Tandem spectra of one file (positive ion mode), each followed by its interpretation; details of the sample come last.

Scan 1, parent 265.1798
69.0699	30	C5H9+
81.0699	34	C6H9+
83.0491	24	C5H7O+
93.0698	24	C7H9+
95.0855	52	C7H11+
107.0855	34	C8H11+
109.0647	25	C7H9O+
109.1011	58	C8H13+
111.0440	62	C6H7O2+
121.1011	33
123.0804	28
123.1168	23	C9H15+
191.1066	100	C12H15O2+ (loss of C4H10O)
265.1798	42	C16H25O3+ precursor
Call: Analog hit: Walleminone | C=C1CC(O)C(O)C(C)C(=O)CC2C1CC2(C)C | [M+H]+ | delta +12.0000 | +C. 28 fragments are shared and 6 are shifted. So [M+H]+ of C16H24O3. The link is tentative. RT 9.4 min.

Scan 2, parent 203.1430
83.0491	6	C5H7O+
119.0855	6	C9H11+ (loss of C5H8O)
133.1011	7	C10H13+ (loss of C4H6O)
145.1011	3	C11H13+ (loss of C3H6O)
147.0804	3	C10H11O+ (loss of C4H8)
147.1167	6	C11H15+ (loss of C3H4O)
157.1011	6	C12H13+ (loss of C2H6O)
159.1168	7	C12H15+ (loss of C2H4O)
161.0961	4	C11H13O+ (loss of C3H6)
161.1325	7	C12H17+ (loss of C2H2O)
170.1089	29	C13H14+•
173.1325	3	C13H17+ (loss of CH2O)
185.1324	62	C14H17+ (loss of H2O)
203.1430	100	C14H19O+ precursor
Call: The ion is C14H19O+. Confidence 1.00. RT 9.5 min.

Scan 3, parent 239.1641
81.0699	38	C6H9+
95.0855	56	C7H11+
109.1011	46	C8H13+
111.0440	40	C6H7O2+
113.0596	29
119.0855	38	C9H11+
121.1011	38
123.0804	100
133.1012	37	C10H13+
137.0961	43
161.1325	87	C12H17+ (loss of C2H6O3)
175.1481	32	C13H19+ (loss of CH2O2 + H2O)
221.1536	27	C14H21O2+ (loss of H2O)
239.1641	30	C14H23O3+ precursor
Call: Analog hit: Walleminone | C=C1CC(O)C(O)C(C)C(=O)CC2C1CC2(C)C | [M+H]+ | delta -14.0157 | -CH2. (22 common, 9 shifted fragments) Formula C14H22O3, [M+H]+. The scaffold is a hypothesis. RT 9.4 min.

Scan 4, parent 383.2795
69.0699	38	C5H9+
81.0699	30	C6H9+
83.0855	39	C6H11+
95.0855	51	C7H11+
97.0648	30	C6H9O+
109.1011	100	C8H13+
121.1011	40
123.0804	46
137.0961	61
155.1067	31	C9H15O2+
202.0777	38
319.2632	42	C21H35O2+ (loss of CH2O2 + H2O)
329.2476	44	C22H33O2+ (loss of 3 H2O)
347.2582	58	C22H35O3+ (loss of 2 H2O)
Call: The ion is C22H39O5+. Confidence 1.00. RT 9.6 min.

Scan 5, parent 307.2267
81.0699	24	C6H9+
95.0855	27	C7H11+
97.1012	32	C7H13+
107.0491	28	C7H7O+
107.0855	55	C8H11+
109.1011	37	C8H13+
121.1011	25
125.0961	48	C8H13O+
149.0961	59	C10H13O+
192.1383	36
202.0777	25
203.1278	26
275.2005	100	C18H27O2+ (loss of CH4O)
307.2267	33	C19H31O3+ precursor
Call: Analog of FA 18:4;O; mass difference +14.0157, +CH2. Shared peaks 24, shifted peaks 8. Ion C19H31O3+, neutral C19H30O3. Treat the relationship as a lead only. RT 9.5 min.

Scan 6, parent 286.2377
69.0699	7	C5H9+
81.0699	8	C6H9+
83.0855	7	C6H11+
95.0855	14	C7H11+
97.1011	5	C7H13+
109.1011	12	C8H13+
121.1012	9
135.1168	9	C10H15+
191.1795	13	C14H23+ (loss of C2H9NO3)
202.0777	11
208.2060	14	C14H26N+ (loss of C2H6O3)
209.1900	11	C14H25O+ (loss of C2H7NO2)
236.2008	7	C15H26NO+ (loss of CH6O2)
254.2114	100	C15H28NO2+ (loss of CH4O)
Call: Ion C16H32NO3+, likely [M+H]+ of C16H31NO3; structure open. Confidence 0.98. RT 9.4 min.

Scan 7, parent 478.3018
83.0855	16	C6H11+
97.0648	28	C6H9O+
97.1011	42	C7H13+
99.0440	26	C5H7O2+
107.0855	20	C8H11+
125.0960	71	C8H13O+
153.0910	16	C9H13O2+
171.1016	17	C9H15O3+
189.1122	19	C9H17O4+
202.0777	52
203.1278	47	C10H19O4+
227.1277	57	C12H19O4+
259.1540	100	C13H23O5+
443.2639	85	C23H39O8+ (loss of H2O + NH3)
Call: Ion C23H44NO9+, likely [M+NH4]+ of C23H40O9; structure open. Confidence 0.99. RT 9.5 min.

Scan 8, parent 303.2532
57.0699	66	C4H9+
71.0855	67	C5H11+
81.0699	70	C6H9+
91.0542	85	C7H7+
95.0855	100	C7H11+
109.1011	76	C8H13+
119.0855	45	C9H11+
121.1011	49
123.0804	57
159.1168	38	C12H15+
202.0777	86
212.2372	57
285.1850	55
285.2425	67	C17H33O3+ (loss of H2O)
Call: Ion C17H35O4+, likely [M+H]+ of C17H34O4; structure open. Confidence 0.99. RT 9.5 min.

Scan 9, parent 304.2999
58.0651	9	C3H8N+
81.0699	1
91.0542	31	C7H7+
95.0855	1	C7H11+
109.0647	1
109.1011	1
113.0596	2
121.1011	1
123.0804	2
123.1169	1
199.1691	2
202.0777	3
212.2372	22	C14H30N+ (loss of C7H8)
304.2999	100	C21H38N+ precursor
Call: Benzododecinium, CCCCCCCCCCCC[N+](C)(C)Cc1ccccc1 or a close isomer (C21H38N, [M]+). Confidence 0.92. RT 9.5 min.
Possible structures for C21H38N [M]+ (probability): Benzododecinium, CCCCCCCCCCCC[N+](C)(C)Cc1ccccc1 0.92; something else 0.08

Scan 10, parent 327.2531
57.0699	43	C4H9+
67.0542	33	C5H7+
69.0699	51	C5H9+
71.0855	38	C5H11+
81.0699	87	C6H9+
83.0855	49	C6H11+
95.0855	100	C7H11+
109.1011	79	C8H13+
113.0597	33	C6H9O2+
121.1011	50
123.0804	37
123.1167	61	C9H15+
202.0777	66
327.2530	66	C19H35O4+ precursor
Call: The ion is C19H35O4+. Confidence 1.00. RT 9.6 min.

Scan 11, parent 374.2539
81.0699	51	C6H9+
83.0856	45	C6H11+
95.0855	71	C7H11+
97.0648	58	C6H9O+
109.1011	56	C8H13+
113.0596	45	C6H9O2+
121.1011	45
123.0804	100
123.1168	51	C9H15+
151.0754	45	C9H11O2+
169.0859	47	C9H13O3+
202.0777	71
275.1642	82	C17H23O3+ (loss of C2H13NO3)
307.1905	60	C18H27O4+ (loss of CH9NO2)
Call: Ion C19H36NO6+, likely [M+NH4]+ of C19H32O6; structure open. Confidence 0.96. RT 9.5 min.

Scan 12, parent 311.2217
57.0699	50	C4H9+
69.0699	78	C5H9+
81.0699	75	C6H9+
83.0855	70	C6H11+
95.0855	100	C7H11+
97.0648	58	C6H9O+
107.0855	57	C8H11+
109.1011	97	C8H13+
121.1011	69
123.0804	77
123.1168	52	C9H15+
275.2005	48	C18H27O2+ (loss of 2 H2O)
279.1954	48
293.2112	74	C18H29O3+ (loss of H2O)
Call: Level 3: related to FA 18:2;O, with +O -H2 (+13.9793 Da). 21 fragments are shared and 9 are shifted. So [M+H]+ of C18H30O4. The link is tentative. RT 9.5 min.

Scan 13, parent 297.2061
69.0699	28	C5H9+
81.0699	48	C6H9+
83.0855	30	C6H11+
95.0855	63	C7H11+
107.0855	33	C8H11+
109.1011	63	C8H13+
111.0440	100	C6H7O2+
121.1011	49
135.1168	39	C10H15+
202.0777	37
209.1900	93	C14H25O+ (loss of C3H4O3)
237.1849	42	C15H25O2+ (loss of C2H4O2)
265.1798	76	C16H25O3+ (loss of CH4O)
283.1904	84	C16H27O4+ (loss of CH2)
Call: The ion is C17H29O4+. Confidence 0.97. RT 9.4 min.

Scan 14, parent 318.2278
95.0855	31	C7H11+
97.0648	52	C6H9O+
99.0440	53	C5H7O2+
101.0597	34	C5H9O2+
109.1011	31	C8H13+
111.0440	23	C6H7O2+
113.0597	30	C6H9O2+
115.0753	23	C6H11O2+
123.0804	27
181.1587	20	C12H21O+
202.0777	21
237.1485	40	C14H21O3+ (loss of C2H11NO2)
255.1591	100	C14H23O4+ (loss of C2H9NO)
269.1748	22	C15H25O4+ (loss of CH7NO)
Call: Ion C16H32NO5+, likely [M+NH4]+ of C16H28O5; structure open. Confidence 0.92. RT 9.5 min.

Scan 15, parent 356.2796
69.0699	6	C5H9+
81.0699	10	C6H9+
95.0855	13	C7H11+
99.0804	8	C6H11O+
107.0855	7	C8H11+
109.1012	10	C8H13+
123.0804	11
140.1070	29	C8H14NO+
141.0910	8	C8H13O2+
158.1176	100	C8H16NO2+
176.1281	55	C8H18NO3+
202.0777	11
338.2690	20	C20H36NO3+ (loss of H2O)
356.2798	41	C20H38NO4+ precursor
Call: The ion is C20H38NO4+. Confidence 1.00. RT 9.4 min.

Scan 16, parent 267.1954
81.0699	39	C6H9+
85.0648	21	C5H9O+
95.0855	52	C7H11+
107.0855	24	C8H11+
109.1011	43	C8H13+
121.1012	29
123.0804	37
133.1012	23	C10H13+
191.1431	26	C13H19O+ (loss of C3H8O2)
202.0777	27
207.1743	25	C14H23O+ (loss of C2H4O2)
235.1693	100	C15H23O2+ (loss of CH4O)
239.2006	58	C15H27O2+ (loss of CO)
267.1955	89	C16H27O3+ precursor
Call: The ion is C16H27O3+. Confidence 1.00. RT 9.5 min.

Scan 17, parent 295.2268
69.0699	29	C5H9+
81.0699	22	C6H9+
83.0855	26	C6H11+
95.0855	38	C7H11+
107.0854	21	C8H11+
109.1011	70	C8H13+
121.1011	23
123.0804	24
123.1168	20	C9H15+
137.0961	25
149.1324	100	C11H17+
202.0777	34
277.2162	44	C18H29O2+ (loss of H2O)
295.2268	72	C18H31O3+ precursor
Call: The ion is C18H31O3+. Confidence 1.00. RT 9.6 min.

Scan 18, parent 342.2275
57.0699	36	C4H9+
149.0961	33	C10H13O+
191.1067	21
201.1637	15	C15H21+
202.0777	17
219.1015	9
229.1587	49	C16H21O+
247.1692	36	C16H23O2+ (loss of C2H9NO3)
257.1536	23	C17H21O2+ (loss of CH11NO3)
275.1641	100	C17H23O3+ (loss of CH9NO2)
279.1955	90	C17H27O3+ (loss of CH5NO2)
293.1748	60	C17H25O4+ (loss of CH7NO)
311.1853	15	C17H27O5+ (loss of CH5N)
325.2010	42	C18H29O5+ (loss of NH3)
Call: Ion C18H32NO5+, likely [M+NH4]+ of C18H28O5; structure open. Confidence 0.99. RT 9.5 min.

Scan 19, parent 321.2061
81.0699	9	C6H9+
95.0855	13	C7H11+
97.0284	18	C5H5O2+
109.1011	10	C8H13+
121.1011	9
123.0804	10
123.1168	8	C9H15+
135.1168	8	C10H15+
191.1430	22	C13H19O+
202.0777	17
219.1379	56	C14H19O2+
289.1799	16	C18H25O3+ (loss of CH4O)
303.2320	7
321.2054	100	C19H29O4+ precursor
Call: The ion is C19H29O4+. Confidence 1.00. RT 9.7 min.

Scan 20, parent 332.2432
95.0855	13	C7H11+
97.0648	10	C6H9O+
101.0597	8	C5H9O2+
111.0440	8	C6H7O2+
113.0597	9	C6H9O2+
119.0855	9	C9H11+
121.1011	10
169.0860	9	C9H13O3+
181.1587	22	C12H21O+
202.0777	21
223.1693	8	C14H23O2+
251.1641	30	C15H23O3+ (loss of C2H11NO2)
269.1747	100	C15H25O4+ (loss of C2H9NO)
283.1904	16	C16H27O4+ (loss of CH7NO)
Call: Ion C17H34NO5+, likely [M+NH4]+ of C17H30O5; structure open. Confidence 0.93. RT 9.7 min.

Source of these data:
MS platform: Orbitrap Exploris 120
Preparation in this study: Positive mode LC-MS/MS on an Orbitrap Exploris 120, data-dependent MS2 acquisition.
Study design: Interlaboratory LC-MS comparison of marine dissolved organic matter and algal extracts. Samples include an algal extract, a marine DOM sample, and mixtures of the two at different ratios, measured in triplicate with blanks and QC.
Run details: material: algal extract mixed with marine dissolved organic matter; method: positive mode, MS2, Orbitrap Exploris 120
Study: DOM Interlab LCMS Study - Lab 19
Repository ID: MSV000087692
